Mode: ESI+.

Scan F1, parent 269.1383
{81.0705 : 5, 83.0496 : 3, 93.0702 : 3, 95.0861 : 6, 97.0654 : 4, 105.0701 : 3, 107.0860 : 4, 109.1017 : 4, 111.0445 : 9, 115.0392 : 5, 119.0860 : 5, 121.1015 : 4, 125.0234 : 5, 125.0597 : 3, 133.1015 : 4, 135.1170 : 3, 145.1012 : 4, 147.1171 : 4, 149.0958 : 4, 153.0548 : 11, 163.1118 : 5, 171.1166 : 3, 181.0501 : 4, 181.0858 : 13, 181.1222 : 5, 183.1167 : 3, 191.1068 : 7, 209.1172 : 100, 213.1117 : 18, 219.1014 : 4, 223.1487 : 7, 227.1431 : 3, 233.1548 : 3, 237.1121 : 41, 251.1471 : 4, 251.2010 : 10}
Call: Likely formula C14H20O5 ([M+H]+, ion C14H21O5+). (p = 0.93). Elutes at 605 s.
Assigned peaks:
237.1121 C13H17O4+ loss of CH4O
219.1014 C13H15O3+ loss of CH6O2
213.1117 C11H17O4+ loss of C3H4O
209.1172 C12H17O3+ loss of C2H4O2
191.1068 C12H15O2+ loss of C2H6O3
181.1222 C11H17O2+ loss of C3H4O3
181.0858 C10H13O3+ loss of C4H8O2
181.0501 C9H9O4+ loss of C5H12O
163.1118 C11H15O+ loss of C3H6O4
153.0548 C8H9O3+ loss of C6H12O2
147.1171 C11H15+ loss of C3H6O5
125.0234 C6H5O3+ loss of C8H16O2
119.0860 C9H11+ loss of C5H10O5
115.0392 C5H7O3+ loss of C9H14O2
111.0445 C6H7O2+ loss of C8H14O3
109.1017 C8H13+ loss of C6H8O5
107.0860 C8H11+ loss of C6H10O5
95.0861 C7H11+ loss of C7H10O5
81.0705 C6H9+ loss of C8H12O5

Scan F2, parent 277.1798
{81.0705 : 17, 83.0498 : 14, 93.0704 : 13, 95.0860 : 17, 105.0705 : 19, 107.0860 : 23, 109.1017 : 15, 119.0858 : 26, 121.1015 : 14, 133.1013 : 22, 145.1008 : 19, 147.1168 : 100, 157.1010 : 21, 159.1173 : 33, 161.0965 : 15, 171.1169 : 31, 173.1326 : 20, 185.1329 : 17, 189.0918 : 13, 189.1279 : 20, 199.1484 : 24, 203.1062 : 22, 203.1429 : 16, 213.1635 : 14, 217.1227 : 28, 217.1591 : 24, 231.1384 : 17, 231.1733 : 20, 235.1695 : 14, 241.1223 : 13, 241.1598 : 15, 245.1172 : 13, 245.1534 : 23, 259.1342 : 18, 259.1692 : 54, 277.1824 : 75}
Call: No annotation. Elutes at 592 s.

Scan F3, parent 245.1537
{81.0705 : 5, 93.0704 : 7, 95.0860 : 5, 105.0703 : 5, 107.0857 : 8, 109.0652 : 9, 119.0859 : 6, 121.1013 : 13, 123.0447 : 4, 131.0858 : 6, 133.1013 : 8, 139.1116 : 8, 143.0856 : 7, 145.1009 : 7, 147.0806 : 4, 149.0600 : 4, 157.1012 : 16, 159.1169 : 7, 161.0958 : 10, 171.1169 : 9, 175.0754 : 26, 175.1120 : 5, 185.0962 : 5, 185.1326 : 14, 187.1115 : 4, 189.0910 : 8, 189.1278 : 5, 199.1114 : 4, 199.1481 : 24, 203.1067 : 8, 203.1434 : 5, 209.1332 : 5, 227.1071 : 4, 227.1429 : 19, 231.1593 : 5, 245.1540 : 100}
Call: Composition C16H21O2+; not identified further. (p = 1.00). Elutes at 608 s.
Assigned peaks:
245.1540 precursor
227.1429 C16H19O+ loss of H2O
209.1332 C16H17+ loss of 2 H2O
203.1434 C14H19O+ loss of C2H2O
203.1067 C13H15O2+ loss of C3H6
199.1481 C15H19+ loss of CH2O2
199.1114 C14H15O+ loss of C2H6O
189.1278 C13H17O+ loss of C3H4O
189.0910 C12H13O2+ loss of C4H8
187.1115 C13H15O+ loss of C3H6O
185.1326 C14H17+ loss of C2H4O2
185.0962 C13H13O+ loss of C3H8O
175.1120 C12H15O+ loss of C4H6O
175.0754 C11H11O2+ loss of C5H10
171.1169 C13H15+ loss of C3H6O2
161.0958 C11H13O+ loss of C5H8O
159.1169 C12H15+ loss of C4H6O2
149.0600 C9H9O2+ loss of C7H12
147.0806 C10H11O+ loss of C6H10O
143.0856 C11H11+ loss of C5H10O2
139.1116 C9H15O+ loss of C7H6O
133.1013 C10H13+ loss of C6H8O2
131.0858 C10H11+ loss of C6H10O2
123.0447 C7H7O2+ loss of C9H14
121.1013 C9H13+ loss of C7H8O2
119.0859 C9H11+ loss of C7H10O2
109.0652 C7H9O+ loss of C9H12O
107.0857 C8H11+ loss of C8H10O2
105.0703 C8H9+ loss of C8H12O2
95.0860 C7H11+ loss of C9H10O2
93.0704 C7H9+ loss of C9H12O2
81.0705 C6H9+ loss of C10H12O2

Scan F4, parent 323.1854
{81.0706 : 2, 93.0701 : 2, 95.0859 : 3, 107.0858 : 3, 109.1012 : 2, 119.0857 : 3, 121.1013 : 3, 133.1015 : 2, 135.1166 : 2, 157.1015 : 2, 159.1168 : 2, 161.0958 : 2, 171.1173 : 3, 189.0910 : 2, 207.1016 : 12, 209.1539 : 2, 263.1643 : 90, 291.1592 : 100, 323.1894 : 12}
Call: Likely formula C18H26O5 ([M+H]+, ion C18H27O5+). (p = 0.96). Elutes at 609 s.
Assigned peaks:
323.1894 precursor
291.1592 C17H23O4+ loss of CH4O
263.1643 C16H23O3+ loss of C2H4O2
207.1016 C12H15O3+ loss of C6H12O2

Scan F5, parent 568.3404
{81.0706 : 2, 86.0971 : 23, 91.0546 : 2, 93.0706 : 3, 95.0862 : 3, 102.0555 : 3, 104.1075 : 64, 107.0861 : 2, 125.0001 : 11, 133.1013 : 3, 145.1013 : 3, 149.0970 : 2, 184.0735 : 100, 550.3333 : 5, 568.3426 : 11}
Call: lysophosphatidylcholine; LPC 22:6; C30H50NO7P; [M+H]+. Double-bond position and branching are not determined. Elutes at 603 s.
Assigned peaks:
568.3426 precursor
184.0735 C5H15NO4P+
125.0001 C2H6O4P+
104.1075 C5H14NO+
86.0971 C5H12N+

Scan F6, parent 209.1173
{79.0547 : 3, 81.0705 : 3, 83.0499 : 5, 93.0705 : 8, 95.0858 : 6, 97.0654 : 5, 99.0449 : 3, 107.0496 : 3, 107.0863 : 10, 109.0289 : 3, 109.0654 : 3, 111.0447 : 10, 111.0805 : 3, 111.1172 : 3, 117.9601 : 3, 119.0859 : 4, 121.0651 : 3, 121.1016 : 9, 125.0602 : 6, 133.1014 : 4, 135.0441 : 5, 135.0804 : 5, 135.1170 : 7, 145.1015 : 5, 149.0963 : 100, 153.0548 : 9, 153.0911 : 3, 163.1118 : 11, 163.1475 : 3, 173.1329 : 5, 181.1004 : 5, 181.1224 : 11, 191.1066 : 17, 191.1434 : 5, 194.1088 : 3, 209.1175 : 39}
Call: Composition C12H17O3+; not identified further. (p = 1.00). Elutes at 605 s.
Assigned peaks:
209.1175 precursor
191.1066 C12H15O2+ loss of H2O
181.1224 C11H17O2+ loss of CO
163.1118 C11H15O+ loss of CH2O2
153.0548 C8H9O3+ loss of C4H8
149.0963 C10H13O+ loss of C2H4O2
135.1170 C10H15+ loss of C2H2O3
135.0804 C9H11O+ loss of C3H6O2
135.0441 C8H7O2+ loss of C4H10O
125.0602 C7H9O2+ loss of C5H8O
121.1016 C9H13+ loss of C3H4O3
111.0447 C6H7O2+ loss of C6H10O
107.0863 C8H11+ loss of C4H6O3
97.0654 C6H9O+ loss of C6H8O2
95.0858 C7H11+ loss of C5H6O3
93.0705 C7H9+ loss of C5H8O3
83.0499 C5H7O+ loss of C7H10O2

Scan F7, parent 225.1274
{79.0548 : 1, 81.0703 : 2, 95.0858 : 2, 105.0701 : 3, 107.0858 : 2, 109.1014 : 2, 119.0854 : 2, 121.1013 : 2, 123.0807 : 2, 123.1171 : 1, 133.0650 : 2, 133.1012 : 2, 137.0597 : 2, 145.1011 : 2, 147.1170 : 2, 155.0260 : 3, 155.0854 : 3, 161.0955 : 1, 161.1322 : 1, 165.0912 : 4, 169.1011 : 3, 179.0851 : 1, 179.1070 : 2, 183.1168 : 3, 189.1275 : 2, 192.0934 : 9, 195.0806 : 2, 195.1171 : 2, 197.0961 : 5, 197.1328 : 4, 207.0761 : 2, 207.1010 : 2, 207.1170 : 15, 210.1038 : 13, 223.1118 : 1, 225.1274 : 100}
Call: Composition C16H17O+; not identified further. (p = 0.99). Elutes at 588 s.
Assigned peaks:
225.1274 precursor
210.1038 C15H14O+•
207.1170 C16H15+ loss of H2O
197.1328 C15H17+ loss of CO
197.0961 C14H13O+ loss of C2H4
195.1171 C15H15+ loss of CH2O
195.0806 C14H11O+ loss of C2H6
192.0934 C15H12+•
183.1168 C14H15+ loss of C2H2O
179.0851 C14H11+ loss of C2H6O
169.1011 C13H13+ loss of C3H4O
161.0955 C11H13O+ loss of C5H4
155.0854 C12H11+ loss of C4H6O
133.1012 C10H13+ loss of C6H4O
133.0650 C9H9O+ loss of C7H8
123.0807 C8H11O+ loss of C8H6
121.1013 C9H13+ loss of C7H4O
119.0854 C9H11+ loss of C7H6O
109.1014 C8H13+ loss of C8H4O
107.0858 C8H11+ loss of C8H6O
105.0701 C8H9+ loss of C8H8O
95.0858 C7H11+ loss of C9H6O
81.0703 C6H9+ loss of C10H8O
79.0548 C6H7+ loss of C10H10O

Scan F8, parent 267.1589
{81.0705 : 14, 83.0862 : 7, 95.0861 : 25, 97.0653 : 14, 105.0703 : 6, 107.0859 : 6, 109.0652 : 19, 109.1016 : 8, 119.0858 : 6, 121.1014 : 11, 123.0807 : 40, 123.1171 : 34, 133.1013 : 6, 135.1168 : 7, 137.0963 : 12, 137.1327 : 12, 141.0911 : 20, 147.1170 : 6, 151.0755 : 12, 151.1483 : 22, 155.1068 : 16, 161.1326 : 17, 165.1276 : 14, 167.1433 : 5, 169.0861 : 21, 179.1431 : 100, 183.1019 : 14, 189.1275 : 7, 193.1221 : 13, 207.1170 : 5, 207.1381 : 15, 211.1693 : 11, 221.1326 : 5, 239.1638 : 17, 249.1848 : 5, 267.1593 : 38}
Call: Composition C15H23O4+; not identified further. (p = 1.00). Elutes at 607 s.
Assigned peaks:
267.1593 precursor
239.1638 C14H23O3+ loss of CO
211.1693 C13H23O2+ loss of C2O2
207.1381 C13H19O2+ loss of C2H4O2
193.1221 C12H17O2+ loss of C3H6O2
189.1275 C13H17O+ loss of C2H6O3
183.1019 C10H15O3+ loss of C5H8O
179.1431 C12H19O+ loss of C3H4O3
169.0861 C9H13O3+ loss of C6H10O
167.1433 C11H19O+ loss of C4H4O3
165.1276 C11H17O+ loss of C4H6O3
161.1326 C12H17+ loss of C3H6O4
155.1068 C9H15O2+ loss of C6H8O2
151.1483 C11H19+ loss of C4H4O4
151.0755 C9H11O2+ loss of C6H12O2
147.1170 C11H15+ loss of C4H8O4
141.0911 C8H13O2+ loss of C7H10O2
137.1327 C10H17+ loss of C5H6O4
137.0963 C9H13O+ loss of C6H10O3
135.1168 C10H15+ loss of C5H8O4
133.1013 C10H13+ loss of C5H10O4
123.1171 C9H15+ loss of C6H8O4
123.0807 C8H11O+ loss of C7H12O3
121.1014 C9H13+ loss of C6H10O4
119.0858 C9H11+ loss of C6H12O4
109.1016 C8H13+ loss of C7H10O4
109.0652 C7H9O+ loss of C8H14O3
107.0859 C8H11+ loss of C7H12O4
105.0703 C8H9+ loss of C7H14O4
97.0653 C6H9O+ loss of C9H14O3
95.0861 C7H11+ loss of C8H12O4
83.0862 C6H11+ loss of C9H12O4
81.0705 C6H9+ loss of C9H14O4

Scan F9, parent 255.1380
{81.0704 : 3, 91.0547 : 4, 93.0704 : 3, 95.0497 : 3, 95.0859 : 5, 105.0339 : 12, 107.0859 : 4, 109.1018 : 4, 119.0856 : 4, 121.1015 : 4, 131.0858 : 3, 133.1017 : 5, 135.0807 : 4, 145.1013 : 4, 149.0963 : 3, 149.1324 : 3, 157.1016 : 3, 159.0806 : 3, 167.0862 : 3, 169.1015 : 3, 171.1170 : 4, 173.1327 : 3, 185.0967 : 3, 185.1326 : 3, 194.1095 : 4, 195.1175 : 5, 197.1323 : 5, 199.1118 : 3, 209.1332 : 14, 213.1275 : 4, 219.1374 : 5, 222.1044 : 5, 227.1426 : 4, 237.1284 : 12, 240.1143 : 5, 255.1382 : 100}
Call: Composition C17H19O2+; not identified further. (p = 1.00). Elutes at 595 s.
Assigned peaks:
255.1382 precursor
240.1143 C16H16O2+•
237.1284 C17H17O+ loss of H2O
222.1044 C16H14O+•
213.1275 C15H17O+ loss of C2H2O
209.1332 C16H17+ loss of CH2O2
199.1118 C14H15O+ loss of C3H4O
197.1323 C15H17+ loss of C2H2O2
195.1175 C15H15+ loss of C2H4O2
194.1095 C15H14+•
185.1326 C14H17+ loss of C3H2O2
185.0967 C13H13O+ loss of C4H6O
173.1327 C13H17+ loss of C4H2O2
171.1170 C13H15+ loss of C4H4O2
169.1015 C13H13+ loss of C4H6O2
167.0862 C13H11+ loss of C4H8O2
159.0806 C11H11O+ loss of C6H8O
149.0963 C10H13O+ loss of C7H6O
135.0807 C9H11O+ loss of C8H8O
133.1017 C10H13+ loss of C7H6O2
131.0858 C10H11+ loss of C7H8O2
121.1015 C9H13+ loss of C8H6O2
119.0856 C9H11+ loss of C8H8O2
109.1018 C8H13+ loss of C9H6O2
107.0859 C8H11+ loss of C9H8O2
105.0339 C7H5O+ loss of C10H14O
95.0859 C7H11+ loss of C10H8O2
95.0497 C6H7O+ loss of C11H12O
93.0704 C7H9+ loss of C10H10O2
91.0547 C7H7+ loss of C10H12O2
81.0704 C6H9+ loss of C11H10O2

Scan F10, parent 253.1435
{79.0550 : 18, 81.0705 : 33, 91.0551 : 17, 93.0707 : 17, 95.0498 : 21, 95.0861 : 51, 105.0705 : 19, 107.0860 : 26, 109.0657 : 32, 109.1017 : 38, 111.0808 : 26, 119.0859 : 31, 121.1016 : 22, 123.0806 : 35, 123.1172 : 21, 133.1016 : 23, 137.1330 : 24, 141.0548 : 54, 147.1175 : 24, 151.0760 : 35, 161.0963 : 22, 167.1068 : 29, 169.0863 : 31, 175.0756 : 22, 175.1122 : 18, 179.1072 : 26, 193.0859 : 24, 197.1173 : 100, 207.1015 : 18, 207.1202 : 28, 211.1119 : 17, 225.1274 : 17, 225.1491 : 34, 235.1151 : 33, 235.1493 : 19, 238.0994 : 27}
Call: Composition C14H21O4+; not identified further. (p = 0.97). Elutes at 597 s.
Assigned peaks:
225.1491 C13H21O3+ loss of CO
207.1015 C12H15O3+ loss of C2H6O
197.1173 C11H17O3+ loss of C3H4O
193.0859 C11H13O3+ loss of C3H8O
179.1072 C11H15O2+ loss of C3H6O2
175.1122 C12H15O+ loss of C2H6O3
175.0756 C11H11O2+ loss of C3H10O2
169.0863 C9H13O3+ loss of C5H8O
167.1068 C10H15O2+ loss of C4H6O2
161.0963 C11H13O+ loss of C3H8O3
151.0760 C9H11O2+ loss of C5H10O2
147.1175 C11H15+ loss of C3H6O4
141.0548 C7H9O3+ loss of C7H12O
137.1330 C10H17+ loss of C4H4O4
133.1016 C10H13+ loss of C4H8O4
123.1172 C9H15+ loss of C5H6O4
123.0806 C8H11O+ loss of C6H10O3
121.1016 C9H13+ loss of C5H8O4
119.0859 C9H11+ loss of C5H10O4
111.0808 C7H11O+ loss of C7H10O3
109.1017 C8H13+ loss of C6H8O4
109.0657 C7H9O+ loss of C7H12O3
107.0860 C8H11+ loss of C6H10O4
105.0705 C8H9+ loss of C6H12O4
95.0861 C7H11+ loss of C7H10O4
95.0498 C6H7O+ loss of C8H14O3
93.0707 C7H9+ loss of C7H12O4
91.0551 C7H7+ loss of C7H14O4
81.0705 C6H9+ loss of C8H12O4
79.0550 C6H7+ loss of C8H14O4

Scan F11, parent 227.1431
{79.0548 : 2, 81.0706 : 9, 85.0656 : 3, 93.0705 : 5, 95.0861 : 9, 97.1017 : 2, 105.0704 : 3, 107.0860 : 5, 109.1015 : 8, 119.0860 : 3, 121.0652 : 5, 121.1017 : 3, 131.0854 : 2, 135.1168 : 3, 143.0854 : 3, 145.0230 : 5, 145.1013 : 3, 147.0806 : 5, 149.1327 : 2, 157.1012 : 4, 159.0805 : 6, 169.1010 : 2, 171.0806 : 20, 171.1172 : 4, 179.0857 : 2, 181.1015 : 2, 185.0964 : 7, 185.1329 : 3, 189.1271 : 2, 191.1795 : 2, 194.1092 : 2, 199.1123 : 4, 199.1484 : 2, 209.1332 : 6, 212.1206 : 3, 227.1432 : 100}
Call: Composition C16H19O+; not identified further. (p = 1.00). Elutes at 605 s.
Assigned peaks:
227.1432 precursor
212.1206 C15H16O+•
209.1332 C16H17+ loss of H2O
199.1484 C15H19+ loss of CO
199.1123 C14H15O+ loss of C2H4
194.1092 C15H14+•
189.1271 C13H17O+ loss of C3H2
185.1329 C14H17+ loss of C2H2O
185.0964 C13H13O+ loss of C3H6
181.1015 C14H13+ loss of C2H6O
179.0857 C14H11+ loss of C2H8O
171.1172 C13H15+ loss of C3H4O
171.0806 C12H11O+ loss of C4H8
169.1010 C13H13+ loss of C3H6O
159.0805 C11H11O+ loss of C5H8
147.0806 C10H11O+ loss of C6H8
143.0854 C11H11+ loss of C5H8O
135.1168 C10H15+ loss of C6H4O
131.0854 C10H11+ loss of C6H8O
121.1017 C9H13+ loss of C7H6O
121.0652 C8H9O+ loss of C8H10
119.0860 C9H11+ loss of C7H8O
109.1015 C8H13+ loss of C8H6O
107.0860 C8H11+ loss of C8H8O
105.0704 C8H9+ loss of C8H10O
97.1017 C7H13+ loss of C9H6O
95.0861 C7H11+ loss of C9H8O
93.0705 C7H9+ loss of C9H10O
85.0656 C5H9O+ loss of C11H10
81.0706 C6H9+ loss of C10H10O
79.0548 C6H7+ loss of C10H12O

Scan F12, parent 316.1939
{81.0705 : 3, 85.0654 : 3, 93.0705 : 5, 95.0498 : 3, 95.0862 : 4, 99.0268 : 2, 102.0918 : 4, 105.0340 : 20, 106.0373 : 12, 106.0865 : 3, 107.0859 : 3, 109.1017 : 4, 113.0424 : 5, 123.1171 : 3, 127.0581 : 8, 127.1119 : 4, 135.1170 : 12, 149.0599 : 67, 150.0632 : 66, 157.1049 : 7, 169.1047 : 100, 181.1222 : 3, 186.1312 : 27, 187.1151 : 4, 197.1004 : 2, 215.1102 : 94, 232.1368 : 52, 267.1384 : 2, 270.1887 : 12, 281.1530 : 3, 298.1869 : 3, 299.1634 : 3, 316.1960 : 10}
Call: Likely formula C16H29NO3S ([M+H]+, ion C16H30NO3S+). (p = 0.91). Elutes at 594 s.
Assigned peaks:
316.1960 precursor
270.1887 C15H28NOS+ loss of CH2O2
232.1368 C11H22NO2S+ loss of C5H8O
215.1102 C11H19O2S+ loss of C5H11NO
186.1312 C10H20NS+ loss of C6H10O3
169.1047 C10H17S+ loss of C6H13NO3
149.0599 C9H9O2+ loss of C7H21NOS
135.1170 C10H15+ loss of C6H15NO3S
127.0581 C7H11S+ loss of C9H19NO3
113.0424 C6H9S+
105.0340 C7H5O+
102.0918 C5H12NO+
95.0862 C7H11+
93.0705 C7H9+

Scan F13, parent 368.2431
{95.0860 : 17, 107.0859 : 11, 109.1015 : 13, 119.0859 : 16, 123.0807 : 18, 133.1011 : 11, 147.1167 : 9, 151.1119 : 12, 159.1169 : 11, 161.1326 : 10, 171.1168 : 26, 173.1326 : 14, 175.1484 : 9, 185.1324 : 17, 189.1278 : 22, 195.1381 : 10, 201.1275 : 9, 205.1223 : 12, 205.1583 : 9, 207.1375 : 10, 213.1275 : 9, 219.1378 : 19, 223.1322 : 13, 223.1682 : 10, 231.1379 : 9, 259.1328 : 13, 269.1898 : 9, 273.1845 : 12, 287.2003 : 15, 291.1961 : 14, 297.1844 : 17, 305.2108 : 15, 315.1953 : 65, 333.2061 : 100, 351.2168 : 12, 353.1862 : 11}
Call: Likely formula C20H30O5 ([M+NH4]+, ion C20H34NO5+). (p = 0.99). Elutes at 589 s.
Assigned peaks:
351.2168 C20H31O5+ loss of NH3
333.2061 C20H29O4+ loss of H2O + NH3
315.1953 C20H27O3+ loss of 2 H2O + NH3
291.1961 C18H27O3+ loss of C2H7NO2
287.2003 C19H27O2+ loss of CH7NO3
269.1898 C19H25O+ loss of CH9NO4
219.1378 C14H19O2+ loss of C6H15NO3
207.1375 C13H19O2+ loss of C7H15NO3
205.1583 C14H21O+ loss of C6H13NO4
205.1223 C13H17O2+ loss of C7H17NO3
201.1275 C14H17O+ loss of C6H17NO4
195.1381 C12H19O2+ loss of C8H15NO3
189.1278 C13H17O+ loss of C7H17NO4
185.1324 C14H17+ loss of C6H17NO5
175.1484 C13H19+ loss of C7H15NO5
173.1326 C13H17+ loss of C7H17NO5
171.1168 C13H15+ loss of C7H19NO5
161.1326 C12H17+
159.1169 C12H15+
151.1119 C10H15O+
147.1167 C11H15+
133.1011 C10H13+
123.0807 C8H11O+
119.0859 C9H11+
109.1015 C8H13+
107.0859 C8H11+
95.0860 C7H11+

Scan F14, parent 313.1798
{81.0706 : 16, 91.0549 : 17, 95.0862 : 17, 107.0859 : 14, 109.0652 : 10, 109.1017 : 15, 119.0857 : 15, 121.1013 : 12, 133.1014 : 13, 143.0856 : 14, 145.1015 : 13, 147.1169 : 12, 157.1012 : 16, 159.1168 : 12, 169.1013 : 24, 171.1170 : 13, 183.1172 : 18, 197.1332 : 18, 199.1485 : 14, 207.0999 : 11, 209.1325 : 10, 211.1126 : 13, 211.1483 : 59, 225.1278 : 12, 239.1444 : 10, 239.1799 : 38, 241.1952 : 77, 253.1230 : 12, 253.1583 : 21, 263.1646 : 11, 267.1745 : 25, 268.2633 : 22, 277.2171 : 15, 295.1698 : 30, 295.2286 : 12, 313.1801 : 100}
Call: Composition C20H25O3+; not identified further. (p = 0.99). Elutes at 595 s.
Assigned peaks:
313.1801 precursor
295.1698 C20H23O2+ loss of H2O
267.1745 C19H23O+ loss of CH2O2
263.1646 C16H23O3+ loss of C4H2
253.1583 C18H21O+ loss of C2H4O2
253.1230 C17H17O2+ loss of C3H8O
241.1952 C18H25+ loss of C2O3
239.1799 C18H23+ loss of C2H2O3
239.1444 C17H19O+ loss of C3H6O2
225.1278 C16H17O+ loss of C4H8O2
211.1483 C16H19+ loss of C4H6O3
211.1126 C15H15O+ loss of C5H10O2
209.1325 C16H17+ loss of C4H8O3
199.1485 C15H19+ loss of C5H6O3
197.1332 C15H17+ loss of C5H8O3
183.1172 C14H15+ loss of C6H10O3
171.1170 C13H15+ loss of C7H10O3
169.1013 C13H13+ loss of C7H12O3
159.1168 C12H15+ loss of C8H10O3
147.1169 C11H15+ loss of C9H10O3
143.0856 C11H11+ loss of C9H14O3
133.1014 C10H13+ loss of C10H12O3
121.1013 C9H13+ loss of C11H12O3
119.0857 C9H11+ loss of C11H14O3
109.1017 C8H13+
109.0652 C7H9O+
107.0859 C8H11+
95.0862 C7H11+
91.0549 C7H7+
81.0706 C6H9+

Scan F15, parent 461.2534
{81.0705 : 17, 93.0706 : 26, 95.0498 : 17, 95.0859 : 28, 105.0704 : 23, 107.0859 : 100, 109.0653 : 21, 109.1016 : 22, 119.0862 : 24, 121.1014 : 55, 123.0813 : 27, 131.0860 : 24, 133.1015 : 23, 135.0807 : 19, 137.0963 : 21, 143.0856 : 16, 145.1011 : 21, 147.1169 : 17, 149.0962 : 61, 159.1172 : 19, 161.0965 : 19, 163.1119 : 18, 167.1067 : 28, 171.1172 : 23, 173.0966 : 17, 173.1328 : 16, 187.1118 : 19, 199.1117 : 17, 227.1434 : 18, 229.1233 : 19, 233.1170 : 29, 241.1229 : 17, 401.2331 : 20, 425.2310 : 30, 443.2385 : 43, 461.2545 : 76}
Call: Composition C26H37O7+; not identified further. (p = 1.00). Elutes at 589 s.
Assigned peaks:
461.2545 precursor
401.2331 C24H33O5+ loss of C2H4O2
241.1229 C16H17O2+
233.1170 C14H17O3+
229.1233 C15H17O2+
227.1434 C16H19O+
199.1117 C14H15O+
187.1118 C13H15O+
173.1328 C13H17+
171.1172 C13H15+
167.1067 C10H15O2+
163.1119 C11H15O+
161.0965 C11H13O+
159.1172 C12H15+
149.0962 C10H13O+
147.1169 C11H15+
143.0856 C11H11+
137.0963 C9H13O+
135.0807 C9H11O+
133.1015 C10H13+
131.0860 C10H11+
123.0813 C8H11O+
121.1014 C9H13+
119.0862 C9H11+
109.1016 C8H13+
109.0653 C7H9O+
107.0859 C8H11+
105.0704 C8H9+
95.0859 C7H11+
95.0498 C6H7O+
93.0706 C7H9+
81.0705 C6H9+

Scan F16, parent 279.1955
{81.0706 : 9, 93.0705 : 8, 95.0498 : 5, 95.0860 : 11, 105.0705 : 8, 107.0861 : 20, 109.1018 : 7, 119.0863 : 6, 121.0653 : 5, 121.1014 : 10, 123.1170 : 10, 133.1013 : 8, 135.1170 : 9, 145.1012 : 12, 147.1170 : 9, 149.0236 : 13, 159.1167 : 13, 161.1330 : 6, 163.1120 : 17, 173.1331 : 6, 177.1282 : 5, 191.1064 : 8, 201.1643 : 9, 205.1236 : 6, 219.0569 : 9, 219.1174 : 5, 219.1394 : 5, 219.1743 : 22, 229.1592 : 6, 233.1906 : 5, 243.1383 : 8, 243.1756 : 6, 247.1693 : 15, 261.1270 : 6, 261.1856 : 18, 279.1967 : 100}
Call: Likely formula C17H26O3 ([M+H]+, ion C17H27O3+). (p = 0.86). Elutes at 609 s.
Assigned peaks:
279.1967 precursor
261.1856 C17H25O2+ loss of H2O
247.1693 C16H23O2+ loss of CH4O
243.1756 C17H23O+ loss of 2 H2O
233.1906 C16H25O+ loss of CH2O2
229.1592 C16H21O+ loss of CH6O2
219.1743 C15H23O+ loss of C2H4O2
219.1394 C14H19O2+ loss of C3H8O
205.1236 C13H17O2+ loss of C4H10O
201.1643 C15H21+ loss of C2H6O3
191.1064 C12H15O2+ loss of C5H12O
177.1282 C12H17O+ loss of C5H10O2
173.1331 C13H17+ loss of C4H10O3
163.1120 C11H15O+ loss of C6H12O2
161.1330 C12H17+ loss of C5H10O3
159.1167 C12H15+ loss of C5H12O3
147.1170 C11H15+ loss of C6H12O3
135.1170 C10H15+ loss of C7H12O3
133.1013 C10H13+ loss of C7H14O3
123.1170 C9H15+ loss of C8H12O3
121.1014 C9H13+ loss of C8H14O3
121.0653 C8H9O+ loss of C9H18O2
119.0863 C9H11+ loss of C8H16O3
109.1018 C8H13+ loss of C9H14O3
107.0861 C8H11+ loss of C9H16O3
105.0705 C8H9+ loss of C9H18O3
95.0860 C7H11+ loss of C10H16O3
95.0498 C6H7O+ loss of C11H20O2
93.0705 C7H9+ loss of C10H18O3
81.0706 C6H9+ loss of C11H18O3

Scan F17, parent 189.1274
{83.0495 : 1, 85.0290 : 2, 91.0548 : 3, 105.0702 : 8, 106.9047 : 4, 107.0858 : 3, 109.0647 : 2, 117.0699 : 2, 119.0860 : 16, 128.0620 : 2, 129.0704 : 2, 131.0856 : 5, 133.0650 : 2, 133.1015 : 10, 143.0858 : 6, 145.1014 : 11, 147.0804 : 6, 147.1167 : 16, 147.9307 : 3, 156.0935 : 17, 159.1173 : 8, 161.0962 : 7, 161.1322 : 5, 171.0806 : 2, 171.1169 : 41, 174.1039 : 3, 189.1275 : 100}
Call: Composition C13H17O+; not identified further. (p = 1.00). Elutes at 589 s.
Assigned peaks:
189.1275 precursor
171.1169 C13H15+ loss of H2O
161.1322 C12H17+ loss of CO
161.0962 C11H13O+ loss of C2H4
159.1173 C12H15+ loss of CH2O
156.0935 C12H12+•
147.1167 C11H15+ loss of C2H2O
147.0804 C10H11O+ loss of C3H6
143.0858 C11H11+ loss of C2H6O
133.1015 C10H13+ loss of C3H4O
133.0650 C9H9O+ loss of C4H8
131.0856 C10H11+ loss of C3H6O
119.0860 C9H11+ loss of C4H6O
117.0699 C9H9+ loss of C4H8O
107.0858 C8H11+ loss of C5H6O
105.0702 C8H9+ loss of C5H8O
91.0548 C7H7+ loss of C6H10O

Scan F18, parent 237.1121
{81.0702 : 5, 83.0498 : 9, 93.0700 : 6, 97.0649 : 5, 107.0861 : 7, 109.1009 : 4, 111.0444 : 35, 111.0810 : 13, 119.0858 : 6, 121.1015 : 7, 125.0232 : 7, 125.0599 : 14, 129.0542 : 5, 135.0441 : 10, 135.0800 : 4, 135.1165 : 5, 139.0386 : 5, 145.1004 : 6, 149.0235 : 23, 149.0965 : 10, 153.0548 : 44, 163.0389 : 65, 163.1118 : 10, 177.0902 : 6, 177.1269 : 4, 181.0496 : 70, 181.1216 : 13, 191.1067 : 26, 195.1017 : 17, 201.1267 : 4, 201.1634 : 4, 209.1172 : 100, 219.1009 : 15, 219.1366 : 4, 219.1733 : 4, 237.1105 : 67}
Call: Unassigned. Elutes at 603 s.

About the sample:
Source given for the study: environmental samples
Acquired on: Q Exactive
Preparation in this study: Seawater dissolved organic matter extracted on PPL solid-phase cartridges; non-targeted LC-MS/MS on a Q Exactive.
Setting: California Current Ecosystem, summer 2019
Extract: PPL solid-phase extraction
Material: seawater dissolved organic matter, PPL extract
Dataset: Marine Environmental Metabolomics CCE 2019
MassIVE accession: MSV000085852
